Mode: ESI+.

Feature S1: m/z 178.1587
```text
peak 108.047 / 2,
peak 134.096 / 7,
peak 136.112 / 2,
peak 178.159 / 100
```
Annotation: Ion C12H20N+, likely [M+H]+ of C12H19N; structure open. (p = 0.93). RT = 9.6 min.
Annotated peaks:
178.159 C12H20N+ (precursor)
136.112 C9H14N+
134.096 C9H12N+
Structure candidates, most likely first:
triethyl(phenyl)azanium, CC[N+](CC)(CC)c1ccccc1 as [M]+, p=0.08
1-methyl-4-propan-2-yl-2,3,3a,4-tetrahydroindole, CC(C)C1C=CC=C2C1CCN2C as [M+H]+, p=0.03
CCCC=CC=CC1=NCCCC1 as [M+H]+ (in silico), p=0.03
not listed, p=0.86

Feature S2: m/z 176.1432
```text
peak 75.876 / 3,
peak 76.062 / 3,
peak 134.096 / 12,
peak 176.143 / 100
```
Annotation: The ion is C12H18N+. (p = 0.98). RT = 10.3 min.
Annotated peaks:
176.143 C12H18N+ (precursor)
134.096 C9H12N+

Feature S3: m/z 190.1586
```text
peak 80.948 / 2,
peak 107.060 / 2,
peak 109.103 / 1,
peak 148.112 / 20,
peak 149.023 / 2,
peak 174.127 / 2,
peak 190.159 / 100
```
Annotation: The ion is C13H20N+. (p = 1.00). RT = 9.3 min.
Annotated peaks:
190.159 C13H20N+ (precursor)
174.127 C12H16N+
148.112 C10H14N+
Structure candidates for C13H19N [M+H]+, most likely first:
3,3-dimethyl-6-propan-2-yl-1,2-dihydroindole, CC(C)c1ccc2c(c1)NCC2(C)C, p=0.04
2-methyl-8-propan-2-yl-1,2,3,4-tetrahydroquinoline, CC1CCc2cccc(C(C)C)c2N1, p=0.04
3,3-dimethyl-7-propan-2-yl-1,2-dihydroindole, CC(C)c1cccc2c1NCC2(C)C, p=0.04
not listed, p=0.88

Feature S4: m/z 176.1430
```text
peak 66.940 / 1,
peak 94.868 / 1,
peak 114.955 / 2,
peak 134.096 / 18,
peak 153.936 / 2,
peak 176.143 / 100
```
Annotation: The ion is C12H18N+. (p = 0.98). RT = 9.5 min.
Annotated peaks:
176.143 C12H18N+ (precursor)
134.096 C9H12N+

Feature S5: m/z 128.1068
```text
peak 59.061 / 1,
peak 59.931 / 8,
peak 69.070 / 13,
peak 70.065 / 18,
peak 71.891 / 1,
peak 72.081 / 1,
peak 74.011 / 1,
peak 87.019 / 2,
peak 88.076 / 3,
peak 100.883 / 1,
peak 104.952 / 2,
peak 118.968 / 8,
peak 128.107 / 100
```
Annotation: The ion is C7H14NO+. (p = 0.99). RT = 9.3 min.
Annotated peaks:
128.107 C7H14NO+ (precursor)
88.076 C4H10NO+
72.081 C4H10N+
70.065 C4H8N+
69.070 C5H9+
Structure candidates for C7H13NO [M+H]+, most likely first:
1-acetylpiperidine, CC(=O)N1CCCCC1, p=0.13
not listed, p=0.87

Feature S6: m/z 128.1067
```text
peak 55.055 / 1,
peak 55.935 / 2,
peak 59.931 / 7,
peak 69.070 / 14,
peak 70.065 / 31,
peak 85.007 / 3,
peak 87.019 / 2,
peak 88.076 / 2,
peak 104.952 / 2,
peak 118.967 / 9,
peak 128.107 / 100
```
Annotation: The ion is C7H14NO+. (p = 0.99). RT = 8.8 min.
Annotated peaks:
128.107 C7H14NO+ (precursor)
88.076 C4H10NO+
70.065 C4H8N+
69.070 C5H9+
55.055 C4H7+
Structure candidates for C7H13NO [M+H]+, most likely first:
1-acetylpiperidine, CC(=O)N1CCCCC1, p=0.13
not listed, p=0.87

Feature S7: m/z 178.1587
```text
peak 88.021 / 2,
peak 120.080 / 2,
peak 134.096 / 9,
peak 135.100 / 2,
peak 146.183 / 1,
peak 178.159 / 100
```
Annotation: Ion C12H20N+, likely [M+H]+ of C12H19N; structure open. (p = 0.92). RT = 9.4 min.
Annotated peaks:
178.159 C12H20N+ (precursor)
134.096 C9H12N+
120.080 C8H10N+
Structure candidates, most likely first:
5-ethyl-N-methyl-2-propan-2-ylaniline, CCc1ccc(C(C)C)c(NC)c1 as [M+H]+, p=0.07
triethyl(phenyl)azanium, CC[N+](CC)(CC)c1ccccc1 as [M]+, p=0.03
dimethyl-(3-methylphenyl)-propan-2-ylazanium, Cc1cccc([N+](C)(C)C(C)C)c1 as [M]+, p=0.03
not listed, p=0.87

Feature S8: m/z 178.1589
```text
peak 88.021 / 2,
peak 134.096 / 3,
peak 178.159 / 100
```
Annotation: Ion C12H20N+, likely [M+H]+ of C12H19N; structure open. (p = 0.95). RT = 10.5 min.
Annotated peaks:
178.159 C12H20N+ (precursor)
134.096 C9H12N+

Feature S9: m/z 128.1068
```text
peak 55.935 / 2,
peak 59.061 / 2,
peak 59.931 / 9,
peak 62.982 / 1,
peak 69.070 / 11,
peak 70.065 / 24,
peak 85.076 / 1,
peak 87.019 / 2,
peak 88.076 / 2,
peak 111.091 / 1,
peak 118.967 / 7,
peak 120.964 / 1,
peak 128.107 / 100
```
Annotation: The ion is C7H14NO+. (p = 0.99). RT = 8.9 min.
Annotated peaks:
128.107 C7H14NO+ (precursor)
88.076 C4H10NO+
70.065 C4H8N+
69.070 C5H9+
Structure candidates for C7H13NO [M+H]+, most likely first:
1-acetylpiperidine, CC(=O)N1CCCCC1, p=0.13
not listed, p=0.87

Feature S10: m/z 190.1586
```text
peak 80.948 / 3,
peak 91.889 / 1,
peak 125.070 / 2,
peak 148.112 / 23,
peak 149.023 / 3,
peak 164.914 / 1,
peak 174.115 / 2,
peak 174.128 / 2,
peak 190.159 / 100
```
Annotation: The ion is C13H20N+. (p = 1.00). RT = 9.1 min.
Annotated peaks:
190.159 C13H20N+ (precursor)
174.128 C12H16N+
148.112 C10H14N+
Structure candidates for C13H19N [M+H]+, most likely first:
3,3-dimethyl-6-propan-2-yl-1,2-dihydroindole, CC(C)c1ccc2c(c1)NCC2(C)C, p=0.04
2-methyl-8-propan-2-yl-1,2,3,4-tetrahydroquinoline, CC1CCc2cccc(C(C)C)c2N1, p=0.04
3,3-dimethyl-7-propan-2-yl-1,2-dihydroindole, CC(C)c1cccc2c1NCC2(C)C, p=0.04
not listed, p=0.88

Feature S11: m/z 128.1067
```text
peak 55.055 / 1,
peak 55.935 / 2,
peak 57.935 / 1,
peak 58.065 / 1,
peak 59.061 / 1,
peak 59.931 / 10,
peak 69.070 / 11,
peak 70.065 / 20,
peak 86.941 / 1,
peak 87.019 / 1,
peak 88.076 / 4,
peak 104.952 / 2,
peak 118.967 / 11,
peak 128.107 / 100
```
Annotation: The ion is C7H14NO+. (p = 0.99). RT = 9.1 min.
Annotated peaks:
128.107 C7H14NO+ (precursor)
88.076 C4H10NO+
70.065 C4H8N+
69.070 C5H9+
58.065 C3H8N+
55.055 C4H7+
Structure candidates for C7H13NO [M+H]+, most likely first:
1-acetylpiperidine, CC(=O)N1CCCCC1, p=0.13
not listed, p=0.87

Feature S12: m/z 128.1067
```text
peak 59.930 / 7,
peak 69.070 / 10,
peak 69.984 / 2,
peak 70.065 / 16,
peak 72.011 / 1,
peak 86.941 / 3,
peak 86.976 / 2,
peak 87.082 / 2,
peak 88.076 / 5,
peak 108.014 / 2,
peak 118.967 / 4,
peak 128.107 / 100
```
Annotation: The ion is C7H14NO+. (p = 0.99). RT = 9.4 min.
Annotated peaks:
128.107 C7H14NO+ (precursor)
88.076 C4H10NO+
70.065 C4H8N+
69.070 C5H9+
Structure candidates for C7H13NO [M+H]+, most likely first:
1-acetylpiperidine, CC(=O)N1CCCCC1, p=0.13
not listed, p=0.87

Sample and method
Source: Rattus
Mass spectrometer: Q Exactive
Preparation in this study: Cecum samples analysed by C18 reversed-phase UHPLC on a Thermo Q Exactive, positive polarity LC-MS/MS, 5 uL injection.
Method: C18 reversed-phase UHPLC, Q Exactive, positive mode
Material: cecum
Dataset: SEED - Rat Cecum
MassIVE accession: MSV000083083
